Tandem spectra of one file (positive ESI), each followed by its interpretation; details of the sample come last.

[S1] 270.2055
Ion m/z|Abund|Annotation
57.0703|4|C4H9+
67.0546|4|
69.0702|5|C5H9+
71.0495|4|C4H7O+
73.0651|15|C4H9O+
81.0700|10|C6H9+
83.0857|2|
89.0598|8|
91.0543|8|C7H7+
93.0700|2|
95.0856|12|C7H11+
97.1014|3|
107.0857|2|
109.1014|7|C8H13+
119.0859|100|C9H11+
120.0892|10|
121.1014|5|C9H13+
133.1015|6|C10H13+
135.0033|5|
135.1020|45|C6H15O3+
135.1172|7|C10H15+
147.1171|2|
189.1644|5|C14H21+
235.1691|9|C15H23O2+
252.2046|12|
253.1797|9|C15H25O3+
Assignment: C15H28NO3+; most likely C15H24O3 as [M+NH4]+. No structure assigned. Likely class: Benzene and substituted derivatives. Observed at 280 s.
Candidates for C15H24O3 [M+NH4]+, with the chance of each: 2-[2-(2-ethoxyethoxy)ethoxy]propan-2-ylbenzene, CCOCCOCCOC(C)(C)c1ccccc1 41% | something else 59%

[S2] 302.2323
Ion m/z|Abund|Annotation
57.0340|9|C3H5O+
57.0703|9|C4H9+
67.0546|24|C5H7+
69.0702|22|C5H9+
71.0859|18|C5H11+
81.0700|33|C6H9+
83.0857|17|C6H11+
85.0649|21|C5H9O+
91.0542|10|C7H7+
93.0699|16|C7H9+
95.0492|9|C6H7O+
95.0857|45|C7H11+
97.1013|21|C7H13+
99.0806|10|C6H11O+
105.0337|21|C7H5O+
107.0493|21|C7H7O+
107.0856|19|C8H11+
109.1015|21|C8H13+
112.0997|8|
121.1016|16|C9H13+
129.0914|20|C7H13O2+
133.1016|23|C10H13+
135.1172|8|C10H15+
137.0964|8|C9H13O+
151.1120|30|C10H15O+
153.0548|17|C8H9O3+
158.1178|10|C8H16NO2+
165.1639|22|C12H21+
180.1023|10|
189.1643|16|C14H21+
203.1801|16|C15H23+
207.1384|22|C13H19O2+
239.2010|20|C15H27O2+
249.1850|46|C16H25O2+
267.1957|100|C16H27O3+
268.1994|22|
Assignment: C16H32NO4+; most likely C16H28O4 as [M+NH4]+. No structure assigned. Observed at 278 s.

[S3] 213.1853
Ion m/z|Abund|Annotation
55.0547|9|C4H7+
57.0340|5|C3H5O+
57.0703|3|
67.0546|13|C5H7+
69.0702|14|C5H9+
71.0494|13|C4H7O+
79.0544|8|C6H7+
81.0700|53|C6H9+
82.0734|3|
83.0856|19|C6H11+
84.0891|2|
85.0649|6|C5H9O+
88.0757|2|
93.0699|16|C7H9+
95.0856|84|C7H11+
96.0889|6|
97.1013|9|C7H13+
99.0805|7|C6H11O+
107.0857|18|C8H11+
108.0889|2|
109.1014|17|C8H13+
113.0963|7|C7H13O+
121.1015|29|
122.1047|3|
131.9302|4|
135.1172|22|C10H15+
136.1204|2|
137.1329|7|C10H17+
141.0008|2|
149.1328|3|
149.9406|9|
151.1482|2|
177.1641|18|C13H21+
178.1675|3|
213.1853|100|C13H25O2+ precursor
Assignment: C13H25O2+; most likely C13H24O2 as [M+H]+. No structure assigned. Observed at 279 s.

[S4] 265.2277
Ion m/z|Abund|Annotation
55.0548|1|C4H7+
57.0704|4|C4H9+
67.0546|2|C5H7+
69.0451|11|C3H5N2+
69.0702|2|C5H9+
71.0859|2|C5H11+
81.0701|3|C6H9+
83.0856|2|C6H11+
85.1013|2|C6H13+
93.0698|1|C7H9+
95.0856|5|C7H11+
97.0650|1|C6H9O+
97.1012|1|C7H13+
109.1013|3|C8H13+
121.1014|1|C9H13+
135.1171|1|C10H15+
149.0963|1|C10H13O+
197.1907|2|C13H25O+
249.1854|2|
265.2275|100|C16H29N2O+ precursor
Assignment: C16H29N2O+; most likely C16H28N2O as [M+H]+. No structure assigned. Observed at 274 s.
Candidates for C16H28N2O [M+H]+, with the chance of each: CCCCCCCCCCC(=O)CCn1ccnc1 (in silico) 9% | 1-imidazol-1-yltridecan-1-one, CCCCCCCCCCCCC(=O)n1ccnc1 9% | something else 82%

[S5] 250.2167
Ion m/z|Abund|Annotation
55.0548|3|
57.0703|3|
59.0497|3|
67.0547|3|
69.0702|3|
80.9480|12|
81.0700|10|C6H9+
83.0492|3|
83.0857|5|C6H11+
90.9768|3|
93.0700|16|C7H9+
95.0856|10|C7H11+
107.0858|20|C8H11+
109.1014|14|C8H13+
110.0966|4|C7H12N+
111.0805|4|
119.0859|4|
121.1015|12|C9H13+
124.1124|3|
125.0966|4|C8H13O+
133.1019|5|C10H13+
135.1172|45|C10H15+
138.0919|23|C8H12NO+
149.1326|4|C11H17+
152.1437|6|C10H18N+
153.1275|10|C10H17O+
163.0281|5|
163.1121|3|
191.1801|24|C14H23+
208.2065|96|C14H26N+
209.1904|21|C14H25O+
209.2098|14|
210.1933|3|
233.1902|4|
234.1853|3|
250.2166|100|C16H28NO+ precursor
Assignment: Composition C16H28NO+; not identified further. Observed at 278 s.

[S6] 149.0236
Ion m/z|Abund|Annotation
56.0499|1|
65.0390|1|C5H5+
70.9941|1|
73.0651|1|
79.0181|3|C5H3O+
81.0449|1|
86.0065|3|
86.0258|3|
87.0042|1|
88.0232|1|
91.0543|1|
93.0335|1|C6H5O+
93.0700|1|
95.0311|4|
98.0138|1|
102.0551|1|
102.0585|1|
104.0528|1|
108.0446|1|
108.0557|1|
109.0762|2|
110.0841|3|
111.9686|3|
121.0287|19|C7H5O2+
122.0320|1|
122.0603|1|
126.0555|4|
133.0764|1|
149.0236|100|C8H5O3+ precursor
Assignment: Composition C8H5O3+; not identified further. May be an in-source fragment. Observed at 271 s.

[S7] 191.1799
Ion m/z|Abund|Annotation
55.0547|5|C4H7+
57.0703|4|C4H9+
69.0702|7|C5H9+
83.0857|22|C6H11+
91.0544|3|
93.0700|13|C7H9+
95.0856|6|C7H11+
105.0699|7|C8H9+
107.0493|7|
107.0857|27|C8H11+
109.1014|6|C8H13+
119.0858|11|C9H11+
121.1015|31|C9H13+
128.0197|22|
133.0652|6|
133.1016|4|
135.0809|13|
135.1172|100|C10H15+
136.1207|14|
146.0302|4|
149.0963|6|
149.1328|11|C11H17+
191.1799|37|C14H23+ precursor
Assignment: Composition C14H23+; not identified further. Observed at 275 s.

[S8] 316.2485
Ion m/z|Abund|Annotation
55.0183|12|
55.0548|21|C4H7+
57.0704|25|C4H9+
67.0546|27|C5H7+
69.0702|54|C5H9+
71.0858|6|C5H11+
81.0701|56|C6H9+
83.0857|66|C6H11+
85.1014|6|C6H13+
93.0700|15|C7H9+
95.0856|49|C7H11+
97.1013|72|C7H13+
105.0702|9|C8H9+
107.0857|17|C8H11+
109.1015|31|C8H13+
111.0807|10|
111.1171|28|C8H15+
113.0600|100|
119.0859|13|C9H11+
121.1015|19|C9H13+
123.1170|15|C9H15+
133.1017|21|C10H13+
135.1173|29|C10H15+
139.1122|6|
147.1171|19|C11H15+
149.1327|14|C11H17+
161.1325|14|C12H17+
163.1481|6|C12H19+
165.1278|13|
175.1486|15|
189.1646|6|C14H21+
193.1593|12|
245.2263|28|
263.2007|15|C17H27O2+
263.2373|39|
281.2114|29|C17H29O3+
Assignment: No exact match. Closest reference: Neodihydroprotolichesterinic acid, CC1C(=O)OC(CCCCCCCCCC(C)(C)C)C1C(=O)O ([M+NH4]+ 344.2795), shifted by -28.0313 (-C2H4). Formula C17H30O4, [M+NH4]+. Treat the relationship as a lead only. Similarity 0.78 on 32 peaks. Observed at 275 s.

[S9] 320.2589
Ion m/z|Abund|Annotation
55.0547|1|C4H7+
57.0339|1|C3H5O+
57.0703|2|C4H9+
67.0545|2|C5H7+
69.0702|6|C5H9+
71.0494|1|
79.0544|1|C6H7+
80.9481|3|
81.0337|1|C5H5O+
81.0701|9|C6H9+
82.8790|1|
83.0857|2|C6H11+
91.0543|1|C7H7+
93.0699|1|C7H9+
95.0856|2|C7H11+
97.0649|3|C6H9O+
101.0599|1|C5H9O2+
102.8528|1|
105.0337|4|C7H5O+
109.1014|1|C8H13+
115.0756|9|C6H11O2+
123.0807|1|
123.1171|10|C9H15+
124.1204|1|
129.0914|17|C7H13O2+
140.8283|1|
182.9573|1|
191.1763|1|
236.1755|10|
260.2374|4|C18H30N+
279.1930|4|
288.2324|25|C19H30NO+
289.2352|7|
300.2774|1|
302.2099|1|
320.2585|100|C20H34NO2+ precursor
Assignment: Composition C20H34NO2+; not identified further. Observed at 279 s.

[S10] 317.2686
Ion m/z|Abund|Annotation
55.0547|37|C4H7+
57.0704|40|C4H9+
60.0449|32|
67.0546|31|C5H7+
69.0702|90|C5H9+
81.0700|64|C6H9+
83.0857|89|C6H11+
93.0700|20|C7H9+
95.0856|77|C7H11+
97.1013|88|C7H13+
101.0599|25|C5H9O2+
107.0858|24|C8H11+
109.1015|48|C8H13+
111.0442|27|C6H7O2+
111.0805|11|C7H11O+
111.1171|45|C8H15+
113.0599|100|C6H9O2+
119.0860|11|C9H11+
121.1015|25|C9H13+
123.1172|28|C9H15+
125.1329|20|C9H17+
129.0551|17|C6H9O3+
133.1017|23|C10H13+
135.1172|22|C10H15+
137.1330|19|C10H17+
147.1172|21|C11H15+
149.1327|23|C11H17+
151.1121|18|C10H15O+
161.1328|20|C12H17+
163.1481|21|C12H19+
175.1486|24|
177.0912|11|
179.1433|24|
189.1640|18|
245.2269|34|C18H29+
263.2375|39|C18H31O+
Assignment: C18H37O4+; most likely C18H36O4 as [M+H]+. No structure assigned. Likely class: Fatty Acyls. Observed at 278 s.

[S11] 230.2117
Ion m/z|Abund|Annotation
58.0656|3|
67.0546|4|
69.0702|5|C5H9+
71.0495|4|
81.0700|14|C6H9+
83.0857|6|C6H11+
93.0700|5|C7H9+
95.0856|21|C7H11+
107.0858|7|C8H11+
109.1014|5|C8H13+
121.1015|6|C9H13+
135.1172|6|C10H15+
161.0599|4|
177.1642|8|C13H21+
213.1854|100|C13H25O2+
214.1886|16|
Assignment: C13H28NO2+; most likely C13H24O2 as [M+NH4]+. No structure assigned. Likely class: Organooxygen compounds. Observed at 281 s.
Candidates for C13H24O2 [M+NH4]+, with the chance of each: 11-methyldodecane-2,10-dione, CC(=O)CCCCCCCC(=O)C(C)C 8% | tridecane-2,12-dione, CC(=O)CCCCCCCCCC(C)=O 5% | something else 87%

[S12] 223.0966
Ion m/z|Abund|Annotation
72.9374|11|
90.9477|3|
113.9640|25|
131.9747|8|
141.9590|32|
149.0236|100|C8H5O3+
150.0269|9|
155.9749|7|
159.9693|34|
177.0550|23|C10H9O3+
177.9568|5|
178.0584|3|
182.9858|3|
200.9730|7|
Assignment: Best structure, with high confidence: Diethyl phthalate, CCOC(=O)c1ccccc1C(=O)OCC (C12H14O4, [M+H]+). Likely class: Benzene and substituted derivatives. Observed at 270 s.
Candidates for C12H14O4 [M+H]+, with the chance of each: Diethyl phthalate, CCOC(=O)c1ccccc1C(=O)OCC 94% | something else 6%

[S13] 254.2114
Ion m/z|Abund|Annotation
55.0548|18|C4H7+
57.0704|22|C4H9+
60.0449|16|
67.0546|44|C5H7+
69.0702|50|C5H9+
71.0495|8|C4H7O+
71.0859|11|C5H11+
79.0545|15|C6H7+
81.0701|78|C6H9+
83.0857|43|C6H11+
85.0650|8|C5H9O+
93.0700|22|C7H9+
95.0856|100|C7H11+
96.0890|8|
97.0649|11|C6H9O+
97.1014|31|C7H13+
105.0701|11|C8H9+
107.0858|19|C8H11+
109.1015|74|C8H13+
111.1171|19|C8H15+
119.0858|16|C9H11+
121.1016|45|C9H13+
123.1171|19|C9H15+
133.1015|14|C10H13+
135.1172|38|C10H15+
137.0963|13|C9H13O+
145.1017|14|
155.1069|9|C9H15O2+
159.1171|9|C12H15+
161.1328|15|C12H17+
191.1803|13|C14H23+
201.1645|25|C15H21+
212.2378|22|
219.1744|19|C15H23O+
237.1851|73|C15H25O2+
254.2119|11|C15H28NO2+ precursor
Assignment: Composition C15H28NO2+; not identified further. Observed at 273 s.

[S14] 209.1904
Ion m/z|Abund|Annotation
55.0547|5|C4H7+
57.0704|15|C4H9+
59.0496|7|C3H7O+
69.0702|6|C5H9+
71.0858|3|C5H11+
81.0700|8|C6H9+
83.0493|5|C5H7O+
83.0857|20|C6H11+
84.9598|31|
85.0649|6|C5H9O+
85.1013|17|C6H13+
85.9632|5|
93.0700|6|C7H9+
95.0856|39|C7H11+
97.0649|7|C6H9O+
97.1012|6|C7H13+
102.9703|6|
107.0857|19|C8H11+
109.1014|17|C8H13+
111.0807|9|C7H11O+
111.1171|4|C8H15+
121.1015|14|C9H13+
123.1171|5|C9H15+
125.0965|39|C8H13O+
125.9867|6|
135.1172|32|C10H15+
139.1122|5|C9H15O+
143.9971|10|
145.0006|5|
149.1327|4|C11H17+
151.1485|6|C11H19+
153.1276|67|C10H17O+
154.1310|7|
167.1432|11|C11H19O+
191.1798|7|C14H23+
209.1904|100|C14H25O+ precursor
Assignment: Composition C14H25O+; not identified further. Observed at 275 s.

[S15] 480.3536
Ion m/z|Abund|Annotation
55.0547|14|C4H7+
57.0704|27|C4H9+
67.0546|19|C5H7+
69.0338|42|C4H5O+
69.0703|28|C5H9+
71.0859|22|C5H11+
81.0337|25|C5H5O+
81.0701|50|C6H9+
83.0492|21|C5H7O+
83.0857|39|C6H11+
85.0285|13|C4H5O2+
95.0856|45|C7H11+
97.1013|45|C7H13+
99.0441|13|C5H7O2+
109.1014|35|C8H13+
111.0443|28|C6H7O2+
111.1170|17|C8H15+
119.0859|10|C9H11+
121.1016|13|C9H13+
123.1171|23|C9H15+
129.0549|100|C6H9O3+
133.1016|16|C10H13+
141.1278|13|C9H17O+
147.0655|10|C6H11O4+
147.1170|16|C11H15+
161.1326|14|C12H17+
163.1484|10|C12H19+
175.1483|11|C13H19+
245.2267|38|C18H29+
263.2370|46|C18H31O+
281.2474|21|
299.2585|41|C18H35O3+
300.2616|11|
409.2948|15|C24H41O5+
427.3052|31|C24H43O6+
428.3089|12|
Assignment: C24H50NO8+; most likely C24H46O8 as [M+NH4]+. No structure assigned. Observed at 277 s.

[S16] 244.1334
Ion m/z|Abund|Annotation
69.0702|90|C5H9+
70.0735|4|
130.0656|19|C9H8N+
142.0656|5|C10H8N+
160.0758|36|C10H10NO+
161.0791|5|
176.0709|14|C10H10NO2+
188.0711|100|C11H10NO2+
189.0745|13|
198.1284|3|
244.1331|5|C15H18NO2+ precursor
Assignment: C15H18NO2+; most likely C15H17NO2 as [M+H]+. No structure assigned. Observed at 267 s.
Candidates for C15H17NO2 [M+H]+, with the chance of each: Monaprenylindole A, CC(C)=CCc1ccc2c(CC(=O)O)c[nH]c2c1 10% | CC(C)=CCOC(=O)Cc1c[nH]c2ccccc12 (in silico) 6% | something else 84%

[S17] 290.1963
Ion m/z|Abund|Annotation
58.0656|4|
67.0546|10|C5H7+
69.0702|5|C5H9+
71.0495|8|C4H7O+
74.0603|15|
81.0700|14|C6H9+
85.0648|10|C5H9O+
88.0757|10|
93.0700|10|C7H9+
95.0491|21|C6H7O+
95.0856|14|C7H11+
97.0649|8|C6H9O+
105.0700|4|C8H9+
107.0492|4|
107.0857|4|C8H11+
109.1014|14|C8H13+
111.0443|29|C6H7O2+
111.0806|4|C7H11O+
118.0863|4|
121.1015|9|C9H13+
122.0814|13|
135.1173|9|C10H15+
145.1019|5|C11H13+
153.1277|14|C10H17O+
163.1119|40|C11H15O+
173.0966|5|C12H13O+
181.1226|37|C11H17O2+
191.1071|55|C12H15O2+
209.1179|22|C12H17O3+
210.1211|5|
227.1279|100|C12H19O4+
228.1313|18|
241.1436|44|C13H21O4+
242.1467|10|
242.2479|59|
243.2513|9|
Assignment: C14H28NO5+; most likely C14H24O5 as [M+NH4]+. No structure assigned. Observed at 268 s.

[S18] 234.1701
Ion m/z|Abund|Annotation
55.0548|3|
56.0500|9|
57.0339|3|
79.0546|3|
83.0857|4|C6H11+
93.0700|7|C7H9+
97.1013|25|C7H13+
102.0551|49|
105.0700|2|
107.0858|15|C8H11+
113.0599|7|C6H9O2+
119.0859|3|
125.0965|52|C8H13O+
132.0659|15|
133.1017|3|
135.0811|15|C9H11O+
147.1174|3|
152.9473|4|
153.0913|14|C9H13O2+
157.1224|3|
159.0653|13|
160.0607|18|
170.9580|8|
175.0578|4|
175.1125|6|
185.1181|2|
189.0738|4|
189.0874|12|
193.1233|4|
203.1286|100|C10H19O4+
204.1317|11|
217.0817|3|
217.1227|11|
217.1436|8|C11H21O4+
217.1593|2|
218.1124|26|
Assignment: Composition C11H24NO4+; not identified further. Observed at 270 s.

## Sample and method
Source: Mus musculus
Acquired on: Q Exactive
Study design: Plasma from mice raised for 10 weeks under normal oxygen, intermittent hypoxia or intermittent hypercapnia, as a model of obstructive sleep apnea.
Material: blood plasma
Time: 10 weeks
Dataset: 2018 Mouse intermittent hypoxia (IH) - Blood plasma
